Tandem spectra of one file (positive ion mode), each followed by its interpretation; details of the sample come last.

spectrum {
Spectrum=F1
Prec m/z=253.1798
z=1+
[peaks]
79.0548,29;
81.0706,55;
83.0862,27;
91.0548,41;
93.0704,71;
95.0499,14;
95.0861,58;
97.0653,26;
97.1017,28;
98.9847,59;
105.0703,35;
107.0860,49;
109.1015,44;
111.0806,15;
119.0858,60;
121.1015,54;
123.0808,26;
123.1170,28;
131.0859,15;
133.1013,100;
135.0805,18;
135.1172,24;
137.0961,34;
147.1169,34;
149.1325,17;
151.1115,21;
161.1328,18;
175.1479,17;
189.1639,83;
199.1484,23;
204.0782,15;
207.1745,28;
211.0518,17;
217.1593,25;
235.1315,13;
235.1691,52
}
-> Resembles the [M+H-H2O]+ spectrum of Brassylic acid (O=C(O)CCCCCCCCCCCC(=O)O, m/z 227.1642); the precursor differs by +C2H2. That gives C15H25O3+. The link is tentative. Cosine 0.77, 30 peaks. Eluted at 9.3 min.

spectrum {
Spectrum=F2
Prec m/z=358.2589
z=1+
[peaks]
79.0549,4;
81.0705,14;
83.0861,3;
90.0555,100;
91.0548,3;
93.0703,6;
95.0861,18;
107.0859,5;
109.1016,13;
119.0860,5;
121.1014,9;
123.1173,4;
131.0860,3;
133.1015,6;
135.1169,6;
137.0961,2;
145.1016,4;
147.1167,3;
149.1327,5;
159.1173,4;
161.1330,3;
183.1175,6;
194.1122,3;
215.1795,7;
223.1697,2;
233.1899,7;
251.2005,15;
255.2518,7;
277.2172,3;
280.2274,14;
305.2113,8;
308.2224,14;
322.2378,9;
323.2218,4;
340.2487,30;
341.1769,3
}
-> C19H36NO5+; most likely C19H35NO5 as [M+H]+. No structure assigned. Class: Carboxylic acids and derivatives. (p = 0.97). Eluted at 9.3 min.

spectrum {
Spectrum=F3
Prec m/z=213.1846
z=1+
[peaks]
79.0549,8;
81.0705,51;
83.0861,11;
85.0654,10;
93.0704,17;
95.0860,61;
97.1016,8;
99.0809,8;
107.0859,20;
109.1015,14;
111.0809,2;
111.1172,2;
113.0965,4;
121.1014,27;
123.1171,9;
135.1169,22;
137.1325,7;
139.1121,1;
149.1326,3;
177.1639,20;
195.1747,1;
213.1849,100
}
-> The ion is C13H25O2+. (p = 1.00). Eluted at 9.6 min.

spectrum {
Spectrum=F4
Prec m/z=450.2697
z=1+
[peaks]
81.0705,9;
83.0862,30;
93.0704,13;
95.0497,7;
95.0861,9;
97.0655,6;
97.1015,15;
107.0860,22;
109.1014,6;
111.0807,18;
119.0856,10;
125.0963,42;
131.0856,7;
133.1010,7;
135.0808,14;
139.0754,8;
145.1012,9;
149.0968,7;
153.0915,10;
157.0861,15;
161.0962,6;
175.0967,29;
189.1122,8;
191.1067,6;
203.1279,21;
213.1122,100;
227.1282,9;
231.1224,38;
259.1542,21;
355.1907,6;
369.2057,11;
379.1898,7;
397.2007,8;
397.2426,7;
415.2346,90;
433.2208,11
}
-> C21H40NO9+; most likely C21H36O9 as [M+NH4]+. No structure assigned. (p = 0.97). Eluted at 8.9 min.

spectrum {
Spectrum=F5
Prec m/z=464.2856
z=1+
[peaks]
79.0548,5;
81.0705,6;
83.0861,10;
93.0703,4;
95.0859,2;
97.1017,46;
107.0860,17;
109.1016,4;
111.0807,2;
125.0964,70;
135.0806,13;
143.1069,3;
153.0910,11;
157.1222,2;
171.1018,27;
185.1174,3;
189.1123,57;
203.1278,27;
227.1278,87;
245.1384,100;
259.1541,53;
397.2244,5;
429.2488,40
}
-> C22H42NO9+; most likely C22H38O9 as [M+NH4]+. No structure assigned. (p = 1.00). Eluted at 9.2 min.
Chance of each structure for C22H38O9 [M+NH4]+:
COC(=O)CCCCCCCC(=O)OCC(O)COC(=O)CCCCCCCC(=O)O (in silico) (0.05)
COC(=O)CCCCCCCC(=O)OC(CO)COC(=O)CCCCCCCC(=O)O (in silico) (0.04)
COC(=O)CCCCCCCC(=O)OCC(CO)OC(=O)CCCCCCCC(=O)O (in silico) (0.04)
something else (0.87)

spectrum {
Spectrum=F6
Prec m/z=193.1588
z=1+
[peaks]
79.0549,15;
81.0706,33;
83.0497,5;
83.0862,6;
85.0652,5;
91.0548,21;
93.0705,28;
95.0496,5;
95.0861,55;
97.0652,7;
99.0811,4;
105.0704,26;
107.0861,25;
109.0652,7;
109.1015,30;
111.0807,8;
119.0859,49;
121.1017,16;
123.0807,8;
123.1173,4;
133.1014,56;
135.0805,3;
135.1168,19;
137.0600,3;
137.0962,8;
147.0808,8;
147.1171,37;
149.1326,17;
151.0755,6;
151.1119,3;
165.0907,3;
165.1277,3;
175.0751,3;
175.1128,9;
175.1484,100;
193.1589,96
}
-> The ion is C13H21O+. Possibly formed in the source. (p = 1.00). Eluted at 9.4 min.

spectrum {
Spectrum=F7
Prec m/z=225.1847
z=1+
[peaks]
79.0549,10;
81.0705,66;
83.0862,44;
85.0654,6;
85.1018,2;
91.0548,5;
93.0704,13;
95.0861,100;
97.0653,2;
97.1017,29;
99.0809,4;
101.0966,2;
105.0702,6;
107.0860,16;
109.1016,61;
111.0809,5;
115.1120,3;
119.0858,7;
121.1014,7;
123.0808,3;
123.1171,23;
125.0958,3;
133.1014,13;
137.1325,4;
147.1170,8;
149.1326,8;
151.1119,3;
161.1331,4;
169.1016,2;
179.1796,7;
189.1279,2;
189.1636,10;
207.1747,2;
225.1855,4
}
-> Level 3: related to FA 20:2, with -C6H12 (-84.0939 Da). That gives C14H24O2 ([M+H]+). Suggests C6H12 fewer (shorter chain). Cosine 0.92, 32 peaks. Eluted at 9.6 min.

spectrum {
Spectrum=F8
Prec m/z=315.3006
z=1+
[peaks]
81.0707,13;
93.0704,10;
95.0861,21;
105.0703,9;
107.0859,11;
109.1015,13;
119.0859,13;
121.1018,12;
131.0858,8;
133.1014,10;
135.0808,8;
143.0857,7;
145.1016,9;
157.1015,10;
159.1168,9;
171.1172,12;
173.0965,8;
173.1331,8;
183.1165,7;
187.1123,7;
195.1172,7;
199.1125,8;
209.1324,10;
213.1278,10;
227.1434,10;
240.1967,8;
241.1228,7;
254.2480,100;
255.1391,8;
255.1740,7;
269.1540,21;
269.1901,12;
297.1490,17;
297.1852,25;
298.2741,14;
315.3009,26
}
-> C18H39N2O2+; most likely C18H38N2O2 as [M+H]+. No structure assigned. (p = 0.96). Eluted at 9.5 min.

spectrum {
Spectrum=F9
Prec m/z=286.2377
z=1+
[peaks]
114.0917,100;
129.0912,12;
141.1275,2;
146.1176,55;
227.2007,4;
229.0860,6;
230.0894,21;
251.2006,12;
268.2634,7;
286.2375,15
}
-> C16H32NO3+; most likely C16H31NO3 as [M+H]+. No structure assigned. (p = 0.93). Eluted at 9.6 min.

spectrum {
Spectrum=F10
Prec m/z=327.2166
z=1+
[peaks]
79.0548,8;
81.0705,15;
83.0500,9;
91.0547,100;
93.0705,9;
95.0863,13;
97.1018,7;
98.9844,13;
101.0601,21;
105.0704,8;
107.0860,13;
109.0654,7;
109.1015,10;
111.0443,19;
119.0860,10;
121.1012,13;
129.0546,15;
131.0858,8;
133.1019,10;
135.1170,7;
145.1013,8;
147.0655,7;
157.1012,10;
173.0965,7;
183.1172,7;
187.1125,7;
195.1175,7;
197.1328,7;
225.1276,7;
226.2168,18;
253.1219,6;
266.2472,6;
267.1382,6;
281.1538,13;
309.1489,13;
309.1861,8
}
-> The ion is C18H31O5+. (p = 0.90). Eluted at 9.6 min.

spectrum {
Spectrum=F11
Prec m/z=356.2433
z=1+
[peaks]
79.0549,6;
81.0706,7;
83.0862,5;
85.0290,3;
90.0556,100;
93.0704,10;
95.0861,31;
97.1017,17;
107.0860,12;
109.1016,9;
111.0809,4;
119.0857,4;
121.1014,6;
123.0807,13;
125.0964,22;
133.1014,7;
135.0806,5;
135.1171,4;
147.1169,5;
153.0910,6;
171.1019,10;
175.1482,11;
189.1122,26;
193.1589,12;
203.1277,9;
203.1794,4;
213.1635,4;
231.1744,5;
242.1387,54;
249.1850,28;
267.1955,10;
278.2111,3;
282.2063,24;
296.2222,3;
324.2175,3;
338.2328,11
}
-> C19H34NO5+; most likely C19H33NO5 as [M+H]+. No structure assigned. Class: Carboxylic acids and derivatives. (p = 0.91). Eluted at 9.3 min.

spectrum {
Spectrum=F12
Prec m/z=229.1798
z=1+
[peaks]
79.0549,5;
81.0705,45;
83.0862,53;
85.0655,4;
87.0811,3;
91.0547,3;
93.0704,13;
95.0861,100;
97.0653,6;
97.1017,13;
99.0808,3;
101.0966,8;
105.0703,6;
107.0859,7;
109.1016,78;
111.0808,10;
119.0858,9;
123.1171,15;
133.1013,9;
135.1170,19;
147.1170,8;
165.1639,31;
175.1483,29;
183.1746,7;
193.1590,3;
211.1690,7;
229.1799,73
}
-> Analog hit: Brassylic acid | O=C(O)CCCCCCCCCCCC(=O)O | [M+H-H2O]+ | delta +2.0157 | +H2. That gives C13H25O3+. Suggests two more hydrogens (a reduced form). The scaffold is a hypothesis. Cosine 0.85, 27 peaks. Eluted at 9.1 min.

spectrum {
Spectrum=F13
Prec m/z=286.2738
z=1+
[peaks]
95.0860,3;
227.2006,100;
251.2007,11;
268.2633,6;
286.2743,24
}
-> C17H36NO2+; most likely C17H36NO2 as [M]+. No structure assigned. (p = 0.71). Eluted at 9.6 min.
Chance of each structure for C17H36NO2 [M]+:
2-dodecanoyloxyethyl(trimethyl)azanium, CCCCCCCCCCCC(=O)OCC[N+](C)(C)C (0.36)
something else (0.64)

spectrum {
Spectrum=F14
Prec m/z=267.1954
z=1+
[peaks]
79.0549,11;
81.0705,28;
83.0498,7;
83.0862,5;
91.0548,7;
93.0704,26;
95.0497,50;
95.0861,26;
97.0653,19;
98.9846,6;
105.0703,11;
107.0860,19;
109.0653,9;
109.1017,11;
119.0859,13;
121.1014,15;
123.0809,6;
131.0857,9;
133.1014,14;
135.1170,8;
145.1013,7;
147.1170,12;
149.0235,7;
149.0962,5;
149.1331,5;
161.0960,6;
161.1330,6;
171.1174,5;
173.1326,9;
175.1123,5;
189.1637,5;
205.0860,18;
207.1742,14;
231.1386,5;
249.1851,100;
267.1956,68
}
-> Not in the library, but it fragments like 8-[3-oxo-2-[(E)-pent-2-enyl]cyclopenten-1-yl]octanoic acid (CCC=CCC1=C(CCCCCCCC(=O)O)CCC1=O) offset by -26.0157 = -C2H2. So [M+H]+ of C16H26O3. The link is tentative. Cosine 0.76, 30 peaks. Eluted at 9.1 min.

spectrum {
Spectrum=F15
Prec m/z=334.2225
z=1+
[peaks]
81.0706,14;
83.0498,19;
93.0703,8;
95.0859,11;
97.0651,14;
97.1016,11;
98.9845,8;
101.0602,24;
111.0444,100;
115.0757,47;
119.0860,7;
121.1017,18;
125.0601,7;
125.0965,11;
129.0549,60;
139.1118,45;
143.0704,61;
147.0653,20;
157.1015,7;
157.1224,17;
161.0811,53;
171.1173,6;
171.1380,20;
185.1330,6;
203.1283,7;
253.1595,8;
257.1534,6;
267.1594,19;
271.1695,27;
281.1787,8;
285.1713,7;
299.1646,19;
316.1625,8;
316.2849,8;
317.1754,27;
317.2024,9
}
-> C16H32NO6+; most likely C16H28O6 as [M+NH4]+. No structure assigned. (p = 0.97). Eluted at 9.3 min.

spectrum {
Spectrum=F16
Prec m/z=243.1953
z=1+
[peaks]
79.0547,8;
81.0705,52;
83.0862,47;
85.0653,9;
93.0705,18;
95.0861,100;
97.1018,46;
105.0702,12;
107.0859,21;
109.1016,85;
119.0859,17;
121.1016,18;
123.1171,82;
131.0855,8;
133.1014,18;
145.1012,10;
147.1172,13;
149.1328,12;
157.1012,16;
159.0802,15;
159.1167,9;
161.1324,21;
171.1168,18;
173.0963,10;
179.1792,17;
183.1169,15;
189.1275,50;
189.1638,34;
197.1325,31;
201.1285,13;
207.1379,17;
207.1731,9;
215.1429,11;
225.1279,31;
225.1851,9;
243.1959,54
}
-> C14H27O3+; most likely C14H26O3 as [M+H]+. No structure assigned. (p = 0.91). Eluted at 9.6 min.

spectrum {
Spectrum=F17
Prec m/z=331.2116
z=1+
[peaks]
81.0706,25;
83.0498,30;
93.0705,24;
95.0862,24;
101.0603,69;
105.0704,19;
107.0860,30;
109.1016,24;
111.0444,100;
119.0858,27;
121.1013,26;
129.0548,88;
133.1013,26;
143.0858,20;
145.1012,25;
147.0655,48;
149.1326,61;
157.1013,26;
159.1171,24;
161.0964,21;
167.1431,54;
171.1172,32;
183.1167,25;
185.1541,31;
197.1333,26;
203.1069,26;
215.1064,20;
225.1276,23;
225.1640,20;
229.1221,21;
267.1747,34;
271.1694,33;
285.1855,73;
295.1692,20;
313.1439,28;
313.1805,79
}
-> C17H31O6+; most likely C17H30O6 as [M+H]+. No structure assigned. (p = 0.91). Eluted at 9.2 min.

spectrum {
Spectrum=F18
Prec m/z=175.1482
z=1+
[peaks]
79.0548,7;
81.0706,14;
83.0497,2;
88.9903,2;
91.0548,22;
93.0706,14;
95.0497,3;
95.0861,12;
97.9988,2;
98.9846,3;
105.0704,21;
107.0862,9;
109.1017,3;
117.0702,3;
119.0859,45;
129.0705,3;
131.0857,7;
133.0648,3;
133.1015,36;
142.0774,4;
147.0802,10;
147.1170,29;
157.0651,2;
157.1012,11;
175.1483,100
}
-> The ion is C13H19+. Possibly formed in the source. (p = 1.00). Eluted at 9.4 min.

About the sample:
Source given for the study: environmental samples
Acquired on: Q Exactive
Preparation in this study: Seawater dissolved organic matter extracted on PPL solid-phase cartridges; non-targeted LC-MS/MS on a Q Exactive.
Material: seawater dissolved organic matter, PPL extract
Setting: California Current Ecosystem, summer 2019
Extract: PPL solid-phase extraction
Project: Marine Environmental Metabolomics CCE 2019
